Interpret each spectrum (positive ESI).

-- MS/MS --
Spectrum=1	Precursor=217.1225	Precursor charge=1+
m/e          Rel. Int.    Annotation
79.0548      184          C6H7+
81.0704      95           C6H9+
93.0704      191          C7H9+
95.0495      135          C6H7O+
95.0859      150          C7H11+
105.0703     121          C8H9+
107.0860     203          C8H11+
119.0857     106          C9H11+ loss of C5H6O2
129.0701     127          C10H9+ loss of C4H8O2
131.0857     249          C10H11+ loss of C4H6O2
135.0806     168          C9H11O+ loss of C5H6O
142.9960     164
143.0854     228          C11H11+ loss of C3H6O2
143.9995     250
145.1012     175          C11H13+ loss of C3H4O2
157.0656     105          C11H9O+ loss of C3H8O
157.1018     109          C12H13+ loss of C2H4O2
171.0810     98           C12H11O+ loss of C2H6O
171.1169     612          C13H15+ loss of CH2O2
173.1328     98           C13H17+ loss of CO2
199.1120     293          C14H15O+ loss of H2O
217.1227     1000         C14H17O2+ (precursor)
Result: Ion formula C14H17O2+; adduct and structure open. (p = 1.00). Elutes at 462 s.

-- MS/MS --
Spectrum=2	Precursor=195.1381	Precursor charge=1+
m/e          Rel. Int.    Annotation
57.0706      865          C4H9+
59.0498      113          C3H7O+
67.0550      149          C5H7+
81.0705      72           C6H9+
83.0862      110          C6H11+
93.0702      157          C7H9+
95.0858      425          C7H11+
107.0857     214          C8H11+ loss of C4H8O2
109.1015     1000         C8H13+ loss of C4H6O2
111.0808     521          C7H11O+ loss of C5H8O
121.1014     117          C9H13+ loss of C3H6O2
123.1172     108          C9H15+ loss of C3H4O2
125.0962     308          C8H13O+ loss of C4H6O
135.1170     105          C10H15+ loss of C2H4O2
139.0753     279          C8H11O2+ loss of C4H8
149.1325     501          C11H17+ loss of CH2O2
151.1480     161          C11H19+ loss of CO2
153.0909     131          C9H13O2+ loss of C3H6
167.0856     69
167.1429     443          C11H19O+ loss of CO
177.0915     57
195.1382     285          C12H19O2+ (precursor)
Result: Ion formula C12H19O2+; adduct and structure open. (p = 1.00). Elutes at 463 s.

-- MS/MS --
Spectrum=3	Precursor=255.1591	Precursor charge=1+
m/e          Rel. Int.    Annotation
57.0706      174          C4H9+
59.0498      25
83.0861      37
95.0860      77           C7H11+
107.0858     38
109.1015     281          C8H13+
111.0806     56           C7H11O+
123.1168     35
125.0962     65           C8H13O+
135.0805     74           C9H11O+
135.1169     24
137.0962     108          C9H13O+
139.0754     192          C8H11O2+
149.1326     166          C11H17+
151.1116     30
151.1482     189          C11H19+
153.0909     40
167.1431     138          C11H19O+ loss of C3H4O3
175.1487     37
191.1430     70           C13H19O+ loss of CH2O2 + H2O
193.1591     47           C13H21O+ loss of CH2O3
195.1380     1000         C12H19O2+ loss of C2H4O2
Result: Ion C14H23O4+, likely [M+H]+ of C14H22O4; structure open. (p = 0.91). Elutes at 463 s.

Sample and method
Source given for the study: environmental samples
MS platform: Q Exactive HF
Preparation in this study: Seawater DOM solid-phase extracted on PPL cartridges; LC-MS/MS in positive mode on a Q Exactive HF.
Run details: method: LC-MS/MS positive mode, Q Exactive HF; material: seawater dissolved organic matter; extract: PPL solid-phase extraction; setting: ocean cast 12
Data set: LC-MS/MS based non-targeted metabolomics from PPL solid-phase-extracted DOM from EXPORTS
Tags: DOM, LC-MS/MS
Repository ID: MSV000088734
